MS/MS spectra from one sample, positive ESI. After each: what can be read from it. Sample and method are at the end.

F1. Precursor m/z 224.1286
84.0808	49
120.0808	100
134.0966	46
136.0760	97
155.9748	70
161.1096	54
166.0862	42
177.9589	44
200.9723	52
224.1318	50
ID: Composition C12H18NO3+; not identified further. Class: Carboxylic acids and derivatives. RT = 1.3 min.
Peak formulas, by exact mass: 166.0862 C9H12NO2+ (loss of C3H6O) | 136.0760 C8H10NO+ (loss of C4H8O2) | 134.0966 C9H12N+ (loss of C3H6O3) | 120.0808 C8H10N+ | 84.0808 C5H10N+

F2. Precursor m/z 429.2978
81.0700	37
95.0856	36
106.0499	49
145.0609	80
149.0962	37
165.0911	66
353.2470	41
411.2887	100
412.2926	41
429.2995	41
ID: Composition C25H42NaO4+; not identified further. Another ion of the same compound would help confirm this. RT = 5.2 min.
Peak formulas, by exact mass: 429.2995 C25H42NaO4+ precursor | 411.2887 C25H40NaO3+ (loss of H2O) | 165.0911 C10H13O2+ | 149.0962 C10H13O+ | 95.0856 C7H11+ | 81.0700 C6H9+

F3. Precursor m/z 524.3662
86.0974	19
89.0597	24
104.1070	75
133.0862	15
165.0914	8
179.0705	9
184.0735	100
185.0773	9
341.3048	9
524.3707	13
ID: Composition C26H55NO7P+; not identified further. RT = 5.7 min.
Peak formulas, by exact mass: 524.3707 C26H55NO7P+ precursor | 341.3048 C21H41O3+ | 184.0735 C5H15NO4P+ | 179.0705 C10H11O3+ | 165.0914 C10H13O2+ | 104.1070 C5H14NO+ | 86.0974 C5H12N+

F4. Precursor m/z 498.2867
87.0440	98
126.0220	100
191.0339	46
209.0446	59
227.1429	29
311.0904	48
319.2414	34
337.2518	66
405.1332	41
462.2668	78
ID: Taurocholic acid, CC(CCC(=O)NCCS(=O)(=O)O)C1CCC2C3C(O)CC4CC(O)CCC4(C)C3CC(O)C12C or a close isomer (C26H45NO7S, [M+H-H2O]+). RT = 5.0 min.
Peak formulas, by exact mass: 462.2668 C26H40NO4S+ (loss of 2 H2O) | 337.2518 C24H33O+ | 319.2414 C24H31+ | 227.1429 C16H19O+ | 209.0446 C10H9O5+ | 191.0339 C10H7O4+ | 126.0220 C2H8NO3S+ | 87.0440 C4H7O2+
Candidates, with the chance of each: Taurocholic acid, CC(CCC(=O)NCCS(=O)(=O)O)C1CCC2C3C(O)CC4CC(O)CCC4(C)C3CC(O)C12C as [M+H-H2O]+, p=0.48 | CC(CCC(=O)NCCS(=O)(=O)O)C1CCC2C3(O)CCC4CC(O)CCC4(C)C3CC(O)C12C as [M+H-H2O]+, p=0.05 | CC(CCC(=O)NCCS(=O)(=O)O)C1CCC2C3=CCC4CC(O)CCC4(C)C3CC(O)C21C as [M+H]+ (in silico), p=0.03 | something else, p=0.44

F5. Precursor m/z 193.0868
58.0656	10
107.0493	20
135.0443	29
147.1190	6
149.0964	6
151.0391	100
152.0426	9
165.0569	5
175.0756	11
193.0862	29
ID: Composition C11H13O3+; not identified further. RT = 3.4 min.
Peak formulas, by exact mass: 193.0862 C11H13O3+ precursor | 175.0756 C11H11O2+ (loss of H2O) | 151.0391 C8H7O3+ (loss of C3H6) | 149.0964 C10H13O+ (loss of CO2) | 135.0443 C8H7O2+ (loss of C3H6O) | 107.0493 C7H7O+ (loss of C4H6O2)

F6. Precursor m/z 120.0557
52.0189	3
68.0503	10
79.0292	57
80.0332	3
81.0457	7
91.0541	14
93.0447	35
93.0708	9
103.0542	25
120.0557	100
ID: Composition C6H6N3+; not identified further. RT = 0.1 min.
Peak formulas, by exact mass: 120.0557 C6H6N3+ precursor | 93.0447 C5H5N2+ (loss of HCN) | 81.0457 C4H5N2+ (loss of C2HN) | 79.0292 C4H3N2+ (loss of C2H3N) | 52.0189 C3H2N+ (loss of C3H4N2)

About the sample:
Sample origin: Mus musculus
MS platform: Q-Exactive
Preparation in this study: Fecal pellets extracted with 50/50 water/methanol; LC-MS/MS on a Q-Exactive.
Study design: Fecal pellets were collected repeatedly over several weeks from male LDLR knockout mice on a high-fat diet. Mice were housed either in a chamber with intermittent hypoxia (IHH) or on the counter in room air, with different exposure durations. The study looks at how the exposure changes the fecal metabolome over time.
Material: feces
Medium: high-fat diet
Time: collection 6
Treatment: room air control
Dose: 8 weeks
Setting: On counter
Cage: 3
Genotype: LDLR knockout
Extract: 50/50 water/methanol
Latitude and longitude as deposited: 32.84 N, 117.26 W
Project: Mouse Fecal Metabolites
